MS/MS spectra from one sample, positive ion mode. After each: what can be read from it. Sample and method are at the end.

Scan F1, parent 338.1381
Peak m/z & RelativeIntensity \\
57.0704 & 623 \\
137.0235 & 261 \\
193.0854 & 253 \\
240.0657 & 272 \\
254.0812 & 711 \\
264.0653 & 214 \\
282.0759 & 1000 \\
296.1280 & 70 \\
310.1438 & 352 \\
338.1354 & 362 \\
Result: The ion is C20H20NO4+. Observed at 4.9 min.
Annotated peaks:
- 338.1354 C20H20NO4+ (precursor)
- 310.1438 C19H20NO3+ loss of CO
- 296.1280 C18H18NO3+ loss of C2H2O
- 282.0759 C16H12NO4+ loss of C4H8
- 264.0653 C16H10NO3+ loss of C4H10O
- 254.0812 C15H12NO3+ loss of C5H8O
- 240.0657 C14H10NO3+ loss of C6H10O
- 193.0854 C11H13O3+ loss of C9H7NO
- 137.0235 C7H5O3+
- 57.0704 C4H9+

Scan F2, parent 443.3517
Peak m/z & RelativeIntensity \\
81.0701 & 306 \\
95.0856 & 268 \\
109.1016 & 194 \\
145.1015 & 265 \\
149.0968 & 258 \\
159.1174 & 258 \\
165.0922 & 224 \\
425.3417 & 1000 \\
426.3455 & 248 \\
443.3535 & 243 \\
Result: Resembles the [M+H-H2O]+ spectrum of 7alpha-Hydroxycholesterol (CC(C)CCCC(C)C1CCC2C3C(O)C=C4CC(O)CCC4(C)C3CCC12C, m/z 385.3465); the precursor differs by +C2H2O2. Ion formula C29H47O3+. The link is tentative. Observed at 6.5 min.
Annotated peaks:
- 443.3535 C29H47O3+ (precursor)
- 425.3417 C29H45O2+ loss of H2O
- 159.1174 C12H15+
- 145.1015 C11H13+
- 109.1016 C8H13+
- 95.0856 C7H11+
- 81.0701 C6H9+

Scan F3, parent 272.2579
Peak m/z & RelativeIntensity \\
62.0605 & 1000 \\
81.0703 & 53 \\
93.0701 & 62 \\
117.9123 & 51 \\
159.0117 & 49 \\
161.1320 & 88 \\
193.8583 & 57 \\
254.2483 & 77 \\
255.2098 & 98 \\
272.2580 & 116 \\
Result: N-acylethanolamine; NAE 14:0; C16H33NO2; [M+H]+. Observed at 6.5 min.
Annotated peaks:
- 272.2580 C16H34NO2+ (precursor)
- 254.2483 C16H32NO+ loss of H2O
- 93.0701 C7H9+ loss of C9H25NO2
- 81.0703 C6H9+ loss of C10H25NO2
- 62.0605 C2H8NO+

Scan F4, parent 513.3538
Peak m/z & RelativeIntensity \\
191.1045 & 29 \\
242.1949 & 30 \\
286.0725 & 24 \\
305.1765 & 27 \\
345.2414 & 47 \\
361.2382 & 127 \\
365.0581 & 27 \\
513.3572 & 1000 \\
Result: Ion C30H50NaO5+, likely [M+Na]+ of C30H50O5; structure open. Likely class: Prenol lipids. Observed at 5.8 min.
Annotated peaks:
- 513.3572 C30H50NaO5+ (precursor)
- 361.2382 C22H33O4+ loss of C8H17NaO
- 191.1045 C10H16NaO2+

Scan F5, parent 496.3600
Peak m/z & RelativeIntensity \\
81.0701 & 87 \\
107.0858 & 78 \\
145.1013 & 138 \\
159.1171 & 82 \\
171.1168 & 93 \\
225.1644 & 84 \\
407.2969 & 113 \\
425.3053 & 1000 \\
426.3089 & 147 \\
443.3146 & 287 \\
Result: Ion C28H50NO6+, likely [M+NH4]+ of C28H46O6; structure open. Likely class: Steroids and steroid derivatives. Observed at 5.2 min.
Annotated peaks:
- 443.3146 C28H43O4+ loss of 2 H2O + NH3
- 425.3053 C28H41O3+ loss of H9NO3
- 225.1644 C17H21+
- 171.1168 C13H15+
- 159.1171 C12H15+
- 145.1013 C11H13+
- 107.0858 C8H11+
- 81.0701 C6H9+
Structure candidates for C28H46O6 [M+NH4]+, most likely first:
- CC(CC=CC(CO)CC(=O)O)C1CCC2C3C(O)CC4CC(O)CCC4(C)C3CC(O)C12C 0.17
- none of these 0.83

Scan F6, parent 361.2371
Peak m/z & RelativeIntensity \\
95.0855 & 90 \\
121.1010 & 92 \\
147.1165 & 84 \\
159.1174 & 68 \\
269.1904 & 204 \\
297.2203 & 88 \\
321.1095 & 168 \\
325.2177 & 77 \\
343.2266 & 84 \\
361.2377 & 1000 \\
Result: The ion is C22H33O4+. Observed at 4.3 min.
Annotated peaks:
- 361.2377 C22H33O4+ (precursor)
- 343.2266 C22H31O3+ loss of H2O
- 325.2177 C22H29O2+ loss of 2 H2O
- 297.2203 C21H29O+ loss of CH2O2 + H2O
- 269.1904 C19H25O+ loss of C3H8O3
- 159.1174 C12H15+
- 147.1165 C11H15+
- 121.1010 C9H13+
- 95.0855 C7H11+
Structure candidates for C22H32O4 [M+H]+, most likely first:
- CC(C(=O)O)C1CCC2C3CCC4CC5CCC4(C)C3(O5)C(=O)CC12C 0.12
- CC1C(=O)OC2C(O)C3C4CCC5CC6OC6CC5(C)C4CCC3(C)C12 0.07
- CC1C(=O)OC2CC3C4CC(=O)C5CC(O)CCC5(C)C4CCC3(C)C21 (in silico) 0.07
- CC(C(=O)O)C1CCC2C3CCC4CC(=O)CCC4(C)C3C(=O)CC12C 0.05
- none of these 0.69

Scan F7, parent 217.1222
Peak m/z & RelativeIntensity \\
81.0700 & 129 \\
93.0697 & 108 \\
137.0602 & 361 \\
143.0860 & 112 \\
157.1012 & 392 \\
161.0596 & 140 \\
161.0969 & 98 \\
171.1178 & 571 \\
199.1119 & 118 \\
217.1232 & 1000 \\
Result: The ion is C14H17O2+. Observed at 4.1 min.
Annotated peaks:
- 217.1232 C14H17O2+ (precursor)
- 199.1119 C14H15O+ loss of H2O
- 171.1178 C13H15+ loss of CH2O2
- 161.0969 C11H13O+ loss of C3H4O
- 161.0596 C10H9O2+ loss of C4H8
- 157.1012 C12H13+ loss of C2H4O2
- 143.0860 C11H11+ loss of C3H6O2
- 137.0602 C8H9O2+ loss of C6H8
- 93.0697 C7H9+ loss of C7H8O2
- 81.0700 C6H9+ loss of C8H8O2

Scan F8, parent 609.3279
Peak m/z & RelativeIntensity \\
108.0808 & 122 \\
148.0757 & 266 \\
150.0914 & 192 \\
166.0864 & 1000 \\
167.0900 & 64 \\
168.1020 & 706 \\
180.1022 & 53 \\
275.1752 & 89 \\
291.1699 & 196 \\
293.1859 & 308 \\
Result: The ion is C33H45N4O7+. Likely class: Tetrapyrroles and derivatives. Observed at 4.5 min.
Annotated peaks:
- 293.1859 C16H25N2O3+
- 291.1699 C16H23N2O3+
- 275.1752 C16H23N2O2+
- 180.1022 C10H14NO2+
- 168.1020 C9H14NO2+
- 166.0864 C9H12NO2+
- 150.0914 C9H12NO+
- 148.0757 C9H10NO+
- 108.0808 C7H10N+

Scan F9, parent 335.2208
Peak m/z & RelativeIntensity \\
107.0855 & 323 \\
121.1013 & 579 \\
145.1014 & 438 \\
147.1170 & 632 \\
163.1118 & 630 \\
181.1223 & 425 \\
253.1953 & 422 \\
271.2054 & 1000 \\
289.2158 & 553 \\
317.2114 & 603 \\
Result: Ion C20H31O4+, likely [M+H]+ of C20H30O4; structure open. Observed at 5.1 min.
Annotated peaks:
- 317.2114 C20H29O3+ loss of H2O
- 289.2158 C19H29O2+ loss of CH2O2
- 271.2054 C19H27O+ loss of CH2O2 + H2O
- 253.1953 C19H25+ loss of CH6O4
- 181.1223 C11H17O2+ loss of C9H14O2
- 163.1118 C11H15O+ loss of C9H16O3
- 147.1170 C11H15+ loss of C9H16O4
- 145.1014 C11H13+ loss of C9H18O4
- 121.1013 C9H13+
- 107.0855 C8H11+
Structure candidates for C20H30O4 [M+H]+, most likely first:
- C=CC1(C)CC(O)C2(CCC3C(C)(C(=O)O)CCCC3(C)C2=O)C1 0.13
- CC1(C(=O)O)CCCC2(C)C3CCC4CC3(CCC12)CC4C(=O)O 0.06
- CC(C)C1=CC23CCC4C(C)(C(=O)O)CCCC4(C)C2CC1OO3 0.05
- CC1C(=O)C23CCC4C(C)(C(=O)O)CCCC4(C)C2(O)CCC1C3 0.04
- Agathic acid, C=C1CCC2C(C)(C(=O)O)CCCC2(C)C1CCC(C)=CC(=O)O 0.03
- none of these 0.69

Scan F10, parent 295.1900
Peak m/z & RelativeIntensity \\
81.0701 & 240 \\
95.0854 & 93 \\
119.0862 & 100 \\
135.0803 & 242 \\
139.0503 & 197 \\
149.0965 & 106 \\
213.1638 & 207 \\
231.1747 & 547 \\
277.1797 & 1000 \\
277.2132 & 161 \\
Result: Ion C17H27O4+, likely [M+H]+ of C17H26O4; structure open. Observed at 3.9 min.
Annotated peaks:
- 277.1797 C17H25O3+ loss of H2O
- 231.1747 C16H23O+ loss of CH2O2 + H2O
- 213.1638 C16H21+ loss of CH6O4
- 149.0965 C10H13O+ loss of C7H14O3
- 135.0803 C9H11O+ loss of C8H16O3
- 119.0862 C9H11+ loss of C8H16O4
- 95.0854 C7H11+
- 81.0701 C6H9+

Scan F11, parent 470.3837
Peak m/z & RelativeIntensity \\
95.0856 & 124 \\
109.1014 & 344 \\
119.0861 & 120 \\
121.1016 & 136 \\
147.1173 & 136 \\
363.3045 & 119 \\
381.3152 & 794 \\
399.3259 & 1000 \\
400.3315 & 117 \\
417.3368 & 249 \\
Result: Ion C27H52NO5+, likely [M+NH4]+ of C27H48O5; structure open. Likely class: Steroids and steroid derivatives. Observed at 5.1 min.
Annotated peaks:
- 417.3368 C27H45O3+ loss of 2 H2O + NH3
- 399.3259 C27H43O2+ loss of H9NO3
- 381.3152 C27H41O+ loss of H11NO4
- 147.1173 C11H15+
- 121.1016 C9H13+
- 119.0861 C9H11+
- 109.1014 C8H13+
- 95.0856 C7H11+
Structure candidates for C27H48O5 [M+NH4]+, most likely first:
- 5beta-Bufol, CC(CCCC(C)(O)CO)C1CCC2C3C(O)CC4CC(O)CCC4(C)C3CC(O)C12C 0.09
- 5alpha-cholestan-3beta,6alpha,8beta,15alpha,24S-triol, CC(C)C(O)CCC(C)C1CC(O)C2C1(C)CCC1C3(C)CCC(O)CC3C(O)CC12O 0.06
- none of these 0.85

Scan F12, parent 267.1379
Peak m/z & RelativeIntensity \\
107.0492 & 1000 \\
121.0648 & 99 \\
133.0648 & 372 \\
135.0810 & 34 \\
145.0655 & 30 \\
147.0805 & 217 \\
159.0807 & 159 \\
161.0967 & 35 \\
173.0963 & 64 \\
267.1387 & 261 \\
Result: The ion is C18H19O2+. Observed at 3.7 min.
Annotated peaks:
- 267.1387 C18H19O2+ (precursor)
- 173.0963 C12H13O+ loss of C6H6O
- 159.0807 C11H11O+ loss of C7H8O
- 147.0805 C10H11O+ loss of C8H8O
- 133.0648 C9H9O+ loss of C9H10O
- 121.0648 C8H9O+ loss of C10H10O
- 107.0492 C7H7O+ loss of C11H12O

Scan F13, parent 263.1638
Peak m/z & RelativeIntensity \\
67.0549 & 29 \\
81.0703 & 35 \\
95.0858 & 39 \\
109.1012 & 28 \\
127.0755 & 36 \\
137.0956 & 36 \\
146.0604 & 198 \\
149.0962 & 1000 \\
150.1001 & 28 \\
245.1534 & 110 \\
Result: The ion is C16H23O3+. Observed at 5.0 min.
Annotated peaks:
- 245.1534 C16H21O2+ loss of H2O
- 149.0962 C10H13O+ loss of C6H10O2

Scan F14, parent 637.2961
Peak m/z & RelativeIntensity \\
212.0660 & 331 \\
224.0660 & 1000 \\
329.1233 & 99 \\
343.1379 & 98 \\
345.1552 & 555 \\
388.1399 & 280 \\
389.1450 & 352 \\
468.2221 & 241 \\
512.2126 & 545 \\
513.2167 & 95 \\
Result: Not annotated. Observed at 3.8 min.

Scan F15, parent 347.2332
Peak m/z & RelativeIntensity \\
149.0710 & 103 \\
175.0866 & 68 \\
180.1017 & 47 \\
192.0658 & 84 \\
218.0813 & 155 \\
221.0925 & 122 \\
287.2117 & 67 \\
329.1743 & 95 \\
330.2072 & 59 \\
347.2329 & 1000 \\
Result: Ion C20H31N2O3+, likely [M+H]+ of C20H30N2O3; structure open. Observed at 5.0 min.
Annotated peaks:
- 347.2329 C20H31N2O3+ (precursor)
- 330.2072 C20H28NO3+ loss of NH3
- 287.2117 C18H27N2O+ loss of C2H4O2
- 221.0925 C11H13N2O3+ loss of C9H18
- 218.0813 C12H12NO3+ loss of C8H19N
- 192.0658 C10H10NO3+ loss of C10H21N
- 180.1017 C10H14NO2+ loss of C10H17NO
- 175.0866 C10H11N2O+ loss of C10H20O2
- 149.0710 C8H9N2O+ loss of C12H22O2

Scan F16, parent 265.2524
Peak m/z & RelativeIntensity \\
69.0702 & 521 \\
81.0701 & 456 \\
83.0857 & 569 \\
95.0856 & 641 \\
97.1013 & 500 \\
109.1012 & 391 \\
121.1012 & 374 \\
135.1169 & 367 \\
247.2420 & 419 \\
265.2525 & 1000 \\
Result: The ion is C18H33O+. Likely class: Fatty Acyls. Observed at 6.9 min.
Annotated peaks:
- 265.2525 C18H33O+ (precursor)
- 247.2420 C18H31+ loss of H2O
- 135.1169 C10H15+ loss of C8H18O
- 121.1012 C9H13+ loss of C9H20O
- 109.1012 C8H13+ loss of C10H20O
- 97.1013 C7H13+ loss of C11H20O
- 95.0856 C7H11+ loss of C11H22O
- 83.0857 C6H11+ loss of C12H22O
- 81.0701 C6H9+ loss of C12H24O
- 69.0702 C5H9+ loss of C13H24O

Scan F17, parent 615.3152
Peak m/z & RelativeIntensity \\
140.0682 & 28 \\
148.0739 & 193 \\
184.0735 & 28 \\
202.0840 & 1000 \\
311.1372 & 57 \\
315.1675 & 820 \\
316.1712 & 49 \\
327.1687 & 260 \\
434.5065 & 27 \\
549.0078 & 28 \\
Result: Ion C33H44N4NaO6+, likely [M+Na]+ of C33H44N4O6; structure open. Likely class: Tetrapyrroles and derivatives. Observed at 6.6 min.
Annotated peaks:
- 327.1687 C17H24N2NaO3+
- 311.1372 C16H20N2NaO3+
- 202.0840 C10H13NNaO2+
- 148.0739 C7H11NNaO+
Structure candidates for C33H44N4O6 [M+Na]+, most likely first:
- C=CC1=C(C)C(Cc2[nH]c(CC3=C(CCC(=O)O)C(C)C(=CC4NC(=O)C(C)C4CC)N3)c(CCC(=O)O)c2C)NC1=O 0.14
- none of these 0.86

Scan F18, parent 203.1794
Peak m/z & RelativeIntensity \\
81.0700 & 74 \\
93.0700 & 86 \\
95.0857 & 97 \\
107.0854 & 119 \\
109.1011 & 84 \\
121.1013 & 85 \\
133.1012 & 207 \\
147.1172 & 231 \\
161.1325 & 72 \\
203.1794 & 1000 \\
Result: The ion is C15H23+. Observed at 5.8 min.
Annotated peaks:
- 203.1794 C15H23+ (precursor)
- 161.1325 C12H17+ loss of C3H6
- 147.1172 C11H15+ loss of C4H8
- 133.1012 C10H13+ loss of C5H10
- 121.1013 C9H13+ loss of C6H10
- 109.1011 C8H13+ loss of C7H10
- 107.0854 C8H11+ loss of C7H12
- 95.0857 C7H11+ loss of C8H12
- 93.0700 C7H9+ loss of C8H14
- 81.0700 C6H9+ loss of C9H14

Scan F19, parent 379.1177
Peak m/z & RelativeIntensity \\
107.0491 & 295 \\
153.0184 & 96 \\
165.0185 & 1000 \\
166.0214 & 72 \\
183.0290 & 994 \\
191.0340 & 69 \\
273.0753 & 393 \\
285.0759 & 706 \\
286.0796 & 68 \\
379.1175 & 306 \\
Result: Ion C22H19O6+, likely [M+H]+ of C22H18O6; structure open. Likely class: Diarylheptanoids. Observed at 4.8 min.
Annotated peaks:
- 379.1175 C22H19O6+ (precursor)
- 285.0759 C16H13O5+ loss of C6H6O
- 273.0753 C15H13O5+ loss of C7H6O
- 191.0340 C10H7O4+ loss of C12H12O2
- 183.0290 C8H7O5+ loss of C14H12O
- 165.0185 C8H5O4+
- 153.0184 C7H5O4+
- 107.0491 C7H7O+
Structure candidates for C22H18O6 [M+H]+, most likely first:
- Phelligrin A, O=C1CC(c2ccc(O)cc2)Oc2cc(O)c(Cc3ccccc3O)c(O)c21 0.13
- O=C1CC(c2ccc(O)cc2)Oc2c(Cc3ccccc3O)c(O)cc(O)c21 (in silico) 0.04
- none of these 0.83

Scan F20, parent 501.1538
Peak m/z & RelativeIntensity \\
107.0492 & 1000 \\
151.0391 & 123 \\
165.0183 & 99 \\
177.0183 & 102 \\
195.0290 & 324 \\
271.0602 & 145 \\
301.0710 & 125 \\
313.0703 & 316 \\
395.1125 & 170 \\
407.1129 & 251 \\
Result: Ion C29H25O8+, likely [M+H]+ of C29H24O8; structure open. Likely class: Diarylheptanoids. Observed at 5.3 min.
Annotated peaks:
- 407.1129 C23H19O7+ loss of C6H6O
- 395.1125 C22H19O7+ loss of C7H6O
- 313.0703 C17H13O6+ loss of C12H12O2
- 301.0710 C16H13O6+
- 271.0602 C15H11O5+
- 195.0290 C9H7O5+
- 177.0183 C9H5O4+
- 165.0183 C8H5O4+
- 151.0391 C8H7O3+
- 107.0492 C7H7O+
Structure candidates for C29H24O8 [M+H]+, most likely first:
- gericudranin D, O=C1c2c(O)c(Cc3ccc(O)cc3)c(O)c(Cc3ccc(O)cc3)c2OC(c2ccc(O)cc2)C1O 0.14
- none of these 0.86

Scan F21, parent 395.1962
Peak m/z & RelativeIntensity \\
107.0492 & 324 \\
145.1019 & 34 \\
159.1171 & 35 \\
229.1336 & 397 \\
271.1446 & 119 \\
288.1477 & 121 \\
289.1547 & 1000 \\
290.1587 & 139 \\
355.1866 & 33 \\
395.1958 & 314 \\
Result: Ion C23H27N2O4+, likely [M+H]+ of C23H26N2O4; structure open. Observed at 5.1 min.
Annotated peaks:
- 395.1958 C23H27N2O4+ (precursor)
- 289.1547 C16H21N2O3+ loss of C7H6O
- 288.1477 C16H20N2O3+•
- 271.1446 C16H19N2O2+ loss of C7H8O2
- 229.1336 C14H17N2O+ loss of C9H10O3
- 107.0492 C7H7O+

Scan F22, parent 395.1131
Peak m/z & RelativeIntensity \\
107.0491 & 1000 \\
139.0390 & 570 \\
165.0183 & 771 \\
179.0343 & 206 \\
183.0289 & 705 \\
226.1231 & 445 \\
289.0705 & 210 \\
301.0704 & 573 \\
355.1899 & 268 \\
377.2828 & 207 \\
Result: Ion C22H19O7+, likely [M+H]+ of C22H18O7; structure open. Observed at 4.6 min.
Annotated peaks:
- 301.0704 C16H13O6+ loss of C6H6O
- 289.0705 C15H13O6+ loss of C7H6O
- 183.0289 C8H7O5+
- 179.0343 C9H7O4+
- 165.0183 C8H5O4+
- 139.0390 C7H7O3+
- 107.0491 C7H7O+

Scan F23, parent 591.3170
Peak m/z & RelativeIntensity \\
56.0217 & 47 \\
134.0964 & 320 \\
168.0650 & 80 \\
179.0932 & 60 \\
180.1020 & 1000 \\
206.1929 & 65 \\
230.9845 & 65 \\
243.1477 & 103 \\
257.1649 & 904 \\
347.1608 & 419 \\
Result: Ion C33H43N4O6+, likely [M+H]+ of C33H42N4O6; structure open. Likely class: Tetrapyrroles and derivatives. Observed at 5.4 min.
Annotated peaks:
- 347.1608 C18H23N2O5+
- 257.1649 C16H21N2O+
- 180.1020 C10H14NO2+
- 179.0932 C8H11N4O+
- 168.0650 C8H10NO3+
- 134.0964 C9H12N+

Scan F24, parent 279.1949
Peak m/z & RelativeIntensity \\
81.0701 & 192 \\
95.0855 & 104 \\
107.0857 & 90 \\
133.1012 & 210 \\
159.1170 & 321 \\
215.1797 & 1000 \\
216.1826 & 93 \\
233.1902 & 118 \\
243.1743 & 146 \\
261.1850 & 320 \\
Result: Level 3: related to the [M+H]+ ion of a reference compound, CC(C)=CCCC(C)C1CCC(C)C12CC=C(C(=O)O)C(O)C2, with -C3H6 (-42.0470 Da). Ion C17H27O3+, neutral C17H26O3. The link is tentative. Observed at 3.8 min.
Annotated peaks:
- 261.1850 C17H25O2+ loss of H2O
- 243.1743 C17H23O+ loss of 2 H2O
- 215.1797 C16H23+ loss of CH2O2 + H2O
- 159.1170 C12H15+ loss of C5H12O3
- 133.1012 C10H13+ loss of C7H14O3
- 107.0857 C8H11+ loss of C9H16O3
- 95.0855 C7H11+ loss of C10H16O3
- 81.0701 C6H9+ loss of C11H18O3

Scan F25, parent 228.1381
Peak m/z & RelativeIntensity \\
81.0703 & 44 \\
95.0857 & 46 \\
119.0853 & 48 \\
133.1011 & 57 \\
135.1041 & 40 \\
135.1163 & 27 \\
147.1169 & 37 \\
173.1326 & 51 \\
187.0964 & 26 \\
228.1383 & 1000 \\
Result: The ion is C15H18NO+. Observed at 5.7 min.
Annotated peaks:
- 228.1383 C15H18NO+ (precursor)
- 173.1326 C13H17+ loss of C2HNO
- 147.1169 C11H15+ loss of C4H3NO
- 135.1163 C10H15+ loss of C5H3NO
- 135.1041 C9H13N+•
- 133.1011 C10H13+ loss of C5H5NO
- 119.0853 C9H11+ loss of C6H7NO
- 95.0857 C7H11+ loss of C8H7NO
- 81.0703 C6H9+ loss of C9H9NO

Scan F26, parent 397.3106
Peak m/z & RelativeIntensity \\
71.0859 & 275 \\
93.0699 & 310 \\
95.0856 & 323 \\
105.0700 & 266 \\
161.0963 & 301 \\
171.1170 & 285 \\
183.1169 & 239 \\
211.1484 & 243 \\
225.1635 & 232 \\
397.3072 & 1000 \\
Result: Unassigned. Observed at 7.0 min.

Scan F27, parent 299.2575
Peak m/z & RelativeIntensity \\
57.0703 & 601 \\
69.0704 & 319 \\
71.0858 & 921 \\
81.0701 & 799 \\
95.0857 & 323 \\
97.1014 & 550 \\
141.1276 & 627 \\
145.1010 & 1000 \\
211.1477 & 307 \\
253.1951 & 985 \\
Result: The ion is C18H35O3+. Observed at 7.1 min.
Annotated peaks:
- 145.1010 C11H13+ loss of C7H22O3
- 141.1276 C9H17O+ loss of C9H18O2
- 97.1014 C7H13+
- 95.0857 C7H11+
- 81.0701 C6H9+
- 71.0858 C5H11+
- 69.0704 C5H9+
- 57.0703 C4H9+
Structure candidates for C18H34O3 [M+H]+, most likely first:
- 10-Oxooctadecanoic acid, CCCCCCCCC(=O)CCCCCCCCC(=O)O 0.09
- FA 18:1+1O, CCCCCCCCC1OC1CCCCCCCC(=O)O 0.06
- none of these 0.85

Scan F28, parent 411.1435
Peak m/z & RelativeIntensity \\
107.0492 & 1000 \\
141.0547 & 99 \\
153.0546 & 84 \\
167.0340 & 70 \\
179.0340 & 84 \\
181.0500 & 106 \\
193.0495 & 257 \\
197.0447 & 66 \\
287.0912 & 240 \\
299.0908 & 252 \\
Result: The ion is C23H23O7+. Likely class: Diarylheptanoids. Observed at 5.0 min.
Annotated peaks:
- 299.0908 C17H15O5+ loss of C6H8O2
- 287.0912 C16H15O5+ loss of C7H8O2
- 197.0447 C9H9O5+
- 193.0495 C10H9O4+
- 181.0500 C9H9O4+
- 179.0340 C9H7O4+
- 167.0340 C8H7O4+
- 153.0546 C8H9O3+
- 141.0547 C7H9O3+
- 107.0492 C7H7O+

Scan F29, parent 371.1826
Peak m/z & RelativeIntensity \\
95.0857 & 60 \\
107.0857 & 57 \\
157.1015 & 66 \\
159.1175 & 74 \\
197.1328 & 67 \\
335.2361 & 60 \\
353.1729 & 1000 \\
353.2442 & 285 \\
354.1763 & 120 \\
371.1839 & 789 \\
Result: Ion C20H28NaO5+, likely [M+Na]+ of C20H28O5; structure open. Observed at 4.0 min.
Annotated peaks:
- 371.1839 C20H28NaO5+ (precursor)
- 353.1729 C20H26NaO4+ loss of H2O
- 197.1328 C15H17+ loss of C5H11NaO5
- 159.1175 C12H15+
- 157.1015 C12H13+
- 107.0857 C8H11+
- 95.0857 C7H11+

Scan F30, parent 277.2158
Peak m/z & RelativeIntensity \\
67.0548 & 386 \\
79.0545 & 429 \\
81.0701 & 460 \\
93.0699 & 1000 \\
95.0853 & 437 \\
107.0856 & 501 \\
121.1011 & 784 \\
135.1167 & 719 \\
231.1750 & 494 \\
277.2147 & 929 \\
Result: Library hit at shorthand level: FA 18:3;O | C18H30O3 | [M+H-H2O]+. Class: fatty acid. Observed at 4.7 min.
Annotated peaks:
- 277.2147 C18H29O2+ (precursor)
- 135.1167 C10H15+ loss of C8H14O2
- 121.1011 C9H13+ loss of C9H16O2
- 107.0856 C8H11+ loss of C10H18O2
- 95.0853 C7H11+ loss of C11H18O2
- 93.0699 C7H9+ loss of C11H20O2
- 81.0701 C6H9+ loss of C12H20O2
- 79.0545 C6H7+ loss of C12H22O2
- 67.0548 C5H7+

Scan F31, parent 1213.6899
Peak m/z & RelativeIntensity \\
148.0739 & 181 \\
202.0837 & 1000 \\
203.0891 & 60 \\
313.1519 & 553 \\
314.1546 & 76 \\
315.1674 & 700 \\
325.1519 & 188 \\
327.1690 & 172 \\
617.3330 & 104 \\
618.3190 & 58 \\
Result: Not annotated. Observed at 5.2 min.

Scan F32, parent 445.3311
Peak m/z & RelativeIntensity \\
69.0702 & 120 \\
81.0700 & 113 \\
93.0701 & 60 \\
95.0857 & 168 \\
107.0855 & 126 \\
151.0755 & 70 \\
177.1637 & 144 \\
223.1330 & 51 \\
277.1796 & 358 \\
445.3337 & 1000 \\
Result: The ion is C28H45O4+. Observed at 5.7 min.
Annotated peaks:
- 445.3337 C28H45O4+ (precursor)
- 277.1796 C17H25O3+ loss of C11H20O
- 223.1330 C13H19O3+
- 177.1637 C13H21+
- 151.0755 C9H11O2+
- 107.0855 C8H11+
- 95.0857 C7H11+
- 93.0701 C7H9+
- 81.0700 C6H9+
- 69.0702 C5H9+

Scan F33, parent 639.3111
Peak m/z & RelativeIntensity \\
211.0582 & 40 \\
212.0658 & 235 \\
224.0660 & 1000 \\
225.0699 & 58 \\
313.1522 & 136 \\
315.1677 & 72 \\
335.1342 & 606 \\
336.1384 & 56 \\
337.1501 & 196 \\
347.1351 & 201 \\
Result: No confident match or formula. Observed at 5.1 min.

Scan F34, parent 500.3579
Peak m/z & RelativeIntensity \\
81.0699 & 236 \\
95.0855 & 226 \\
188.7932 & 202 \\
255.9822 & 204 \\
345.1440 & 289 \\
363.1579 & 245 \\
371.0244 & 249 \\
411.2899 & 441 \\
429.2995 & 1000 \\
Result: Ion C27H50NO7+, likely [M+NH4]+ of C27H46O7; structure open. Likely class: Steroids and steroid derivatives. Observed at 4.0 min.
Annotated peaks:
- 429.2995 C27H41O4+ loss of H9NO3
- 411.2899 C27H39O3+ loss of H11NO4
- 95.0855 C7H11+
- 81.0699 C6H9+

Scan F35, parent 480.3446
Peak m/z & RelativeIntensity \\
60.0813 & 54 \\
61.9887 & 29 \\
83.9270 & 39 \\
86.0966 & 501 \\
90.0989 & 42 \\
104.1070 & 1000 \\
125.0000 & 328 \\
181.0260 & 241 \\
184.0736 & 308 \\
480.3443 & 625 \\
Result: The ion is C24H51NO6P+. Likely class: Glycerophospholipids. Observed at 6.4 min.
Annotated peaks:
- 480.3443 C24H51NO6P+ (precursor)
- 184.0736 C5H15NO4P+
- 181.0260 C5H10O5P+
- 125.0000 C2H6O4P+
- 104.1070 C5H14NO+
- 86.0966 C5H12N+
- 60.0813 C3H10N+

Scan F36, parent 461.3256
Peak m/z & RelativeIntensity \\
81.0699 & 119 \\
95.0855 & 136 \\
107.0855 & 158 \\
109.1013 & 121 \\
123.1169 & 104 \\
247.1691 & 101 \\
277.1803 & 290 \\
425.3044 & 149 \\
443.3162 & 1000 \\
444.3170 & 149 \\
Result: The ion is C28H45O5+. Observed at 4.4 min.
Annotated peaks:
- 443.3162 C28H43O4+ loss of H2O
- 425.3044 C28H41O3+ loss of 2 H2O
- 277.1803 C17H25O3+ loss of C11H20O2
- 247.1691 C16H23O2+
- 123.1169 C9H15+
- 109.1013 C8H13+
- 107.0855 C8H11+
- 95.0855 C7H11+
- 81.0699 C6H9+

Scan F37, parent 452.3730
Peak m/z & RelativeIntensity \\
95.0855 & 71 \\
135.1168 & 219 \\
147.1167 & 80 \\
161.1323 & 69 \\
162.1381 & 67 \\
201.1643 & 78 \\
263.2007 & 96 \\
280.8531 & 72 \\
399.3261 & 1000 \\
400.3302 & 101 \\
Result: The ion is C27H50NO4+. Observed at 6.8 min.
Annotated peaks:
- 399.3261 C27H43O2+ loss of 2 H2O + NH3
- 263.2007 C17H27O2+ loss of C10H23NO2
- 201.1643 C15H21+
- 161.1323 C12H17+
- 147.1167 C11H15+
- 135.1168 C10H15+
- 95.0855 C7H11+

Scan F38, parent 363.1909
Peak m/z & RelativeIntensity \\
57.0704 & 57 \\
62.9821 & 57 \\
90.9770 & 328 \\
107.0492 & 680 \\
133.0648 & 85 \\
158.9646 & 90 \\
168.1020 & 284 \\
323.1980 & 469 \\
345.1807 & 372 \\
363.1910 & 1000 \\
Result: Best ion formula, uncertain: C19H27N2O5+. Observed at 6.3 min.
Annotated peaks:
- 363.1910 C19H27N2O5+ (precursor)
- 345.1807 C19H25N2O4+ loss of H2O
- 168.1020 C9H14NO2+ loss of C10H13NO3
- 133.0648 C9H9O+
- 107.0492 C7H7O+
- 57.0704 C4H9+

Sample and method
Species: Rattus norvegicus
Acquired on: Q Exactive
Study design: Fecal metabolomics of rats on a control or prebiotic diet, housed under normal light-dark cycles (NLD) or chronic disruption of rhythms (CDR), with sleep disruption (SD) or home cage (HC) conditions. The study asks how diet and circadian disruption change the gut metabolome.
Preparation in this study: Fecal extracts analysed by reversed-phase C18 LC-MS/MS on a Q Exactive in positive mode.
Treatment: control diet
Material: feces
Setting: normal light-dark cycle
Title: ONR Primary - Rat - fecal
Tags: ONR, Stool, metabolomics, sleep, GNPS
Repository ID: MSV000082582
